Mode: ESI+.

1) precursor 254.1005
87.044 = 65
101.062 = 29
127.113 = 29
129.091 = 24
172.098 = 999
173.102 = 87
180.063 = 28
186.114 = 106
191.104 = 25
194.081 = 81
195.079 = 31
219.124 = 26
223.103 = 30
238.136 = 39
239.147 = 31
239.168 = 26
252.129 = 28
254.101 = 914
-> Composition C10H17NNaO5+; not identified further. This ion alone may not settle the call. RT 9.7 min.
Assigned peaks: 87.044 C4H7O2+; 172.098 C8H14NO3+ (loss of C2H3NaO2); 194.081 C10H12NO3+ (loss of H5NaO2); 254.101 C10H17NNaO5+ precursor

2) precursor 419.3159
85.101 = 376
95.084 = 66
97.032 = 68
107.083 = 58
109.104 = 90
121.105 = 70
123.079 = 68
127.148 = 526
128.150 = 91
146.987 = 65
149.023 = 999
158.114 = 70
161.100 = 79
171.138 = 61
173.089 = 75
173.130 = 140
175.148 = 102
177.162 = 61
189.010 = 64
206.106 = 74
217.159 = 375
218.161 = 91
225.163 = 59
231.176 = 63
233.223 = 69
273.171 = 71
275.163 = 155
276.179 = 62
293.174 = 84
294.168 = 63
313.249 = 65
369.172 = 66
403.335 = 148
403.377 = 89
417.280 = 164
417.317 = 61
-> Composition C26H43O4+; not identified further. Likely class: Benzene and substituted derivatives. RT 9.1 min.
Chance of each structure for C26H42O4 [M+H]+: Diisononyl phthalate, CC(C)CCCCCCOC(=O)c1ccccc1C(=O)OCCCCCCC(C)C: 20%; Octyl decyl phthalate, CCCCCCCCCCOC(=O)c1ccccc1C(=O)OCCCCCCCC: 4%; Bis(3,5,5-trimethylhexyl) phthalate, CC(CCOC(=O)c1ccccc1C(=O)OCCC(C)CC(C)(C)C)CC(C)(C)C: 4%; not listed: 72%
Assigned peaks: 85.101 C6H13+; 123.079 C8H11O+; 127.148 C9H19+; 149.023 C8H5O3+; 171.138 C10H19O2+; 175.148 C13H19+; 217.159 C15H21O+; 225.163 C17H21+; 275.163 C17H23O3+; 293.174 C17H25O4+

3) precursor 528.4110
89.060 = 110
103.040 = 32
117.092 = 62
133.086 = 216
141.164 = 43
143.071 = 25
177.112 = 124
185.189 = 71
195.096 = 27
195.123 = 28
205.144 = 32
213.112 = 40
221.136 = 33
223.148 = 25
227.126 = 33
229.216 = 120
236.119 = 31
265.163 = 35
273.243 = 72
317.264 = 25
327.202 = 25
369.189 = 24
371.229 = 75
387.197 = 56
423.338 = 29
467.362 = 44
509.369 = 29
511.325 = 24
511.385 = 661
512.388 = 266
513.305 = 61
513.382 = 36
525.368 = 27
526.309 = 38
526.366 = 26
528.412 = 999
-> Likely formula C26H54O9 ([M+NH4]+, ion C26H58NO9+). RT 6.3 min.
Chance of each structure for C26H54O9 [M+NH4]+: CCCCCCCCCCOCCOCCOCCOCCOCCOCCOCCOCCO: 48%; CC(C)CCCCCCCOCCOCCOCCOCCOCCOCCOCCOCCO: 5%; CCCCCC(CCC)COCCOCCOCCOCCOCCOCCOCCOCCO: 4%; not listed: 43%
Assigned peaks: 89.060 C4H9O2+; 103.040 C4H7O3+; 117.092 C6H13O2+; 133.086 C6H13O3+; 141.164 C10H21+; 177.112 C8H17O4+; 195.123 C8H19O5+; 205.144 C10H21O4+; 213.112 C11H17O4+; 229.216 C14H29O2+; 265.163 C12H25O6+; 273.243 C16H33O3+; 371.229 C16H35O9+; 511.385 C26H55O9+ (loss of NH3); 528.412 C26H58NO9+ precursor

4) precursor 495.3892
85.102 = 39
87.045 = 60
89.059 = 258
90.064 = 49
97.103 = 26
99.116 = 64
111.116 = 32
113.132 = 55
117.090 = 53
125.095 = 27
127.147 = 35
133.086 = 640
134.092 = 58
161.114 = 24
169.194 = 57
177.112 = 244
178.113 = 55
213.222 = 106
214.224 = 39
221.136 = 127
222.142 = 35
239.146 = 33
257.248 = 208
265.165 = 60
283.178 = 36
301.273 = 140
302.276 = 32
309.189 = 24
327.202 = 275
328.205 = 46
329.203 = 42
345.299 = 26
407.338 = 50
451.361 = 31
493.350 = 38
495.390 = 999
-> Likely formula C26H54O8 ([M+H]+, ion C26H55O8+). Likely class: Organooxygen compounds. RT 7.0 min.
Chance of each structure for C26H54O8 [M+H]+: Dodecylheptaglycol, CCCCCCCCCCCCOCCOCCOCCOCCOCCOCCOCCO: 48%; not listed: 52%
Assigned peaks: 85.102 C6H13+; 87.045 C4H7O2+; 89.059 C4H9O2+; 99.116 C7H15+; 111.116 C8H15+; 113.132 C8H17+; 117.090 C6H13O2+; 133.086 C6H13O3+; 169.194 C12H25+; 177.112 C8H17O4+; 213.222 C14H29O+; 257.248 C16H33O2+; 265.165 C12H25O6+; 301.273 C18H37O3+; 327.202 C14H31O8+; 345.299 C20H41O4+; 407.338 C22H47O6+ (loss of C4H8O2); 451.361 C24H51O7+ (loss of C2H4O); 495.390 C26H55O8+ precursor

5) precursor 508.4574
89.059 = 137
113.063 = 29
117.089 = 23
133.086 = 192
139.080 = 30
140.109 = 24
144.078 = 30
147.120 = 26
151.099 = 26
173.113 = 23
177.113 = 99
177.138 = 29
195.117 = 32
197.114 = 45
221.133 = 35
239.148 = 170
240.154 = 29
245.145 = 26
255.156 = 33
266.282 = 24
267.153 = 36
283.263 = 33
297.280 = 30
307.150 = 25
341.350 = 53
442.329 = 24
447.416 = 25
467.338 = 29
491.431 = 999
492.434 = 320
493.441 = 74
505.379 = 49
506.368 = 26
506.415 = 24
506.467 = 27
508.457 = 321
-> Likely formula C28H58O6 ([M+NH4]+, ion C28H62NO6+). RT 8.9 min.
Chance of each structure for C28H58O6 [M+NH4]+: 2-[2-[2-[2-(2-octadecoxyethoxy)ethoxy]ethoxy]ethoxy]ethanol, CCCCCCCCCCCCCCCCCCOCCOCCOCCOCCOCCO: 44%; not listed: 56%
Assigned peaks: 239.148 C10H23O6+; 491.431 C28H59O6+ (loss of NH3); 508.457 C28H62NO6+ precursor

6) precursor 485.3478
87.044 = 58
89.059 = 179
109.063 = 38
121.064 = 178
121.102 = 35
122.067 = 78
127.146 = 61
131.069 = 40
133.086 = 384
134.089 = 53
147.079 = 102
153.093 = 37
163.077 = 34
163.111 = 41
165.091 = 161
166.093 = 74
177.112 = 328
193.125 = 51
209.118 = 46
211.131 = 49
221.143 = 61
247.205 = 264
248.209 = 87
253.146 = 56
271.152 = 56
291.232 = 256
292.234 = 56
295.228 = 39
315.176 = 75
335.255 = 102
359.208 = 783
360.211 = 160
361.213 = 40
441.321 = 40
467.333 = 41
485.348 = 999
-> Likely formula C27H48O7 ([M+H]+, ion C27H49O7+). Likely class: Benzene and substituted derivatives. RT 6.8 min.
Chance of each structure for C27H48O7 [M+H]+: CCCCCCC(C)(C)c1ccc(OCCOCCOCCOCCOCCOCCO)cc1: 51%; CCCCCCCCCc1ccc(OCCOCCOCCOCCOCCOCCO)cc1: 4%; not listed: 45%
Assigned peaks: 87.044 C4H7O2+; 121.064 C8H9O+; 131.069 C6H11O3+; 163.111 C11H15O+; 165.091 C10H13O2+; 209.118 C12H17O3+; 247.205 C17H27O+; 291.232 C19H31O2+; 295.228 C18H31O3+; 359.208 C18H31O7+; 441.321 C25H45O6+ (loss of C2H4O); 485.348 C27H49O7+ precursor

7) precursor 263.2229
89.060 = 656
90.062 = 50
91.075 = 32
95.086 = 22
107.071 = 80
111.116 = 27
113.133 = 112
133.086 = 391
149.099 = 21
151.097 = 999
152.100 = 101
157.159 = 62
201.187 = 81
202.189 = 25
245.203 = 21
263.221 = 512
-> Likely formula C14H30O4 ([M+H]+, ion C14H31O4+). RT 5.4 min.
Chance of each structure for C14H30O4 [M+H]+: 2-[2-(2-octoxyethoxy)ethoxy]ethanol, CCCCCCCCOCCOCCOCCO: 50%; 2-[2-[2-(2-ethylhexoxy)ethoxy]ethoxy]ethanol, CCCCC(CC)COCCOCCOCCO: 4%; not listed: 46%
Assigned peaks: 107.071 C4H11O3+; 113.133 C8H17+; 151.097 C6H15O4+; 157.159 C10H21O+; 263.221 C14H31O4+ precursor

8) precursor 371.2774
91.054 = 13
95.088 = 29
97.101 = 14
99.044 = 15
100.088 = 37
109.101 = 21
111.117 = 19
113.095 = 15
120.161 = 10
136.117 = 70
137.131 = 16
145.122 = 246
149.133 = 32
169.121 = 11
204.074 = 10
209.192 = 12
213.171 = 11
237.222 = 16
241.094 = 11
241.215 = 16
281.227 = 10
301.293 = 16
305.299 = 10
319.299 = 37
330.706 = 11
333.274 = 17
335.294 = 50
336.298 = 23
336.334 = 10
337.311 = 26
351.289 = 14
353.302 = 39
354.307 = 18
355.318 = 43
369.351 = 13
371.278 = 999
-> Likely formula C19H40O5 ([M+Na]+, ion C19H40NaO5+). Likely class: Organooxygen compounds. This ion alone may not settle the call. RT 6.5 min.
Assigned peaks: 91.054 C7H7+; 97.101 C7H13+; 99.044 C5H7O2+; 109.101 C8H13+; 111.117 C8H15+; 145.122 C8H17O2+; 149.133 C11H17+; 169.121 C8H18NaO2+; 237.222 C16H29O+; 241.215 C15H29O2+; 371.278 C19H40NaO5+ precursor

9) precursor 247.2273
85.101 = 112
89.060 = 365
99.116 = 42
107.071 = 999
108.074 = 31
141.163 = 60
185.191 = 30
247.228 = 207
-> Likely formula C14H30O3 ([M+H]+, ion C14H31O3+). Likely class: Organooxygen compounds. RT 6.2 min.
Chance of each structure for C14H30O3 [M+H]+: 2-(2-decoxyethoxy)ethanol, CCCCCCCCCCOCCOCCO: 42%; not listed: 58%
Assigned peaks: 85.101 C6H13+; 99.116 C7H15+; 107.071 C4H11O3+; 141.163 C10H21+; 247.228 C14H31O3+ precursor

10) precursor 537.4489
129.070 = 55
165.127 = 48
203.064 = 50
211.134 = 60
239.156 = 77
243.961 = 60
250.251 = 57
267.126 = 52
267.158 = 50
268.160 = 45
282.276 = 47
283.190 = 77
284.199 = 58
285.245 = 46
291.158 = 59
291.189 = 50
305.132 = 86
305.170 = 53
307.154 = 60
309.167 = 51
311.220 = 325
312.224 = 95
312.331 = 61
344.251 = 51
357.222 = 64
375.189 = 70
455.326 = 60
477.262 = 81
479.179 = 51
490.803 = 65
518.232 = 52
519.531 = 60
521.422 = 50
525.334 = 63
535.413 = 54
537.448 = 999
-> No confident match or formula. RT 9.6 min.

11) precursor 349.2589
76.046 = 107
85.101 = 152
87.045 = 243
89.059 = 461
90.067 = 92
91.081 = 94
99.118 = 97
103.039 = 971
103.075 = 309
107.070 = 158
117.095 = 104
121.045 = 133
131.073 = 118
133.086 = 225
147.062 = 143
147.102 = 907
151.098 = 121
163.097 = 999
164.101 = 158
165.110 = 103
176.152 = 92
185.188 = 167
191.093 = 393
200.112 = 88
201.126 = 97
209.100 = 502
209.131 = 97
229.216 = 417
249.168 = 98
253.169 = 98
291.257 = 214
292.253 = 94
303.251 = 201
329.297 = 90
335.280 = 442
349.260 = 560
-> Likely formula C18H36O6 ([M+H]+, ion C18H37O6+). RT 6.3 min.
Chance of each structure for C18H36O6 [M+H]+: 2-[2-[2-(2-decoxyethoxy)ethoxy]ethoxy]acetic acid, CCCCCCCCCCOCCOCCOCCOCC(=O)O: 46%; not listed: 54%
Assigned peaks: 85.101 C6H13+; 89.059 C4H9O2+; 99.118 C7H15+; 103.039 C4H7O3+; 103.075 C5H11O2+; 107.070 C4H11O3+; 133.086 C6H13O3+; 147.102 C7H15O3+; 163.097 C7H15O4+; 229.216 C14H29O2+; 303.251 C17H35O4+ (loss of CH2O2); 349.260 C18H37O6+ precursor

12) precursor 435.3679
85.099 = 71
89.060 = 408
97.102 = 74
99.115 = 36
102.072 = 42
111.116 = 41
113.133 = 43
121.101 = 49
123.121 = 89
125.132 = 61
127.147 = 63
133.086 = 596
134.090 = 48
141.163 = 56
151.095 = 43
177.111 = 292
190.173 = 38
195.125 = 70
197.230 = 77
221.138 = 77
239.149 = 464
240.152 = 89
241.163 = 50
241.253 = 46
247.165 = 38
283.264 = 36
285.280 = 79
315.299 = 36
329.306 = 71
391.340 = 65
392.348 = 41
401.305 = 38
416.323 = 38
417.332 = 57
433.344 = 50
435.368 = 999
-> Composition C24H51O6+; not identified further. Likely class: Organooxygen compounds. RT 7.7 min.
Assigned peaks: 97.102 C7H13+; 111.116 C8H15+; 113.133 C8H17+; 121.101 C9H13+; 125.132 C9H17+; 141.163 C10H21+; 151.095 C6H15O4+; 239.149 C10H23O6+; 241.253 C16H33O+; 285.280 C18H37O2+; 329.306 C20H41O3+; 391.340 C22H47O5+ (loss of C2H4O); 435.368 C24H51O6+ precursor

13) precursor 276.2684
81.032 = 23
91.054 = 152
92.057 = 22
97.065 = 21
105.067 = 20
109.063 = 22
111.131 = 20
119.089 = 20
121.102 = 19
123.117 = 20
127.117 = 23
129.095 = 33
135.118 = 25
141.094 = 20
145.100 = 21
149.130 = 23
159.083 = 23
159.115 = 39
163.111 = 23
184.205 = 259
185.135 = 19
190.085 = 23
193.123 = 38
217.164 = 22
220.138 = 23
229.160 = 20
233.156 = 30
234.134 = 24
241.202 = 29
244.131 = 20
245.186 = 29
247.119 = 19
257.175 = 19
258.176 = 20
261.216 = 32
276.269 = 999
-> Composition C19H34N+; not identified further. RT 5.7 min.
Assigned peaks: 91.054 C7H7+; 121.102 C9H13+; 123.117 C9H15+; 184.205 C12H26N+ (loss of C7H8); 276.269 C19H34N+ precursor

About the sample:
Listed for the study as a whole: Homo sapiens, environmental samples
Acquired on: maXis
Study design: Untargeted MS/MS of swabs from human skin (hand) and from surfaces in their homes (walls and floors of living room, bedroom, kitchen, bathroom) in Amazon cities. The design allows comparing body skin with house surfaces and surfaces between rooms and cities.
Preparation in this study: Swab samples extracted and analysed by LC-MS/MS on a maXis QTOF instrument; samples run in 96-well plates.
Run details: material: house floor surface
Dataset: Amazon skin and environmental samples
MassIVE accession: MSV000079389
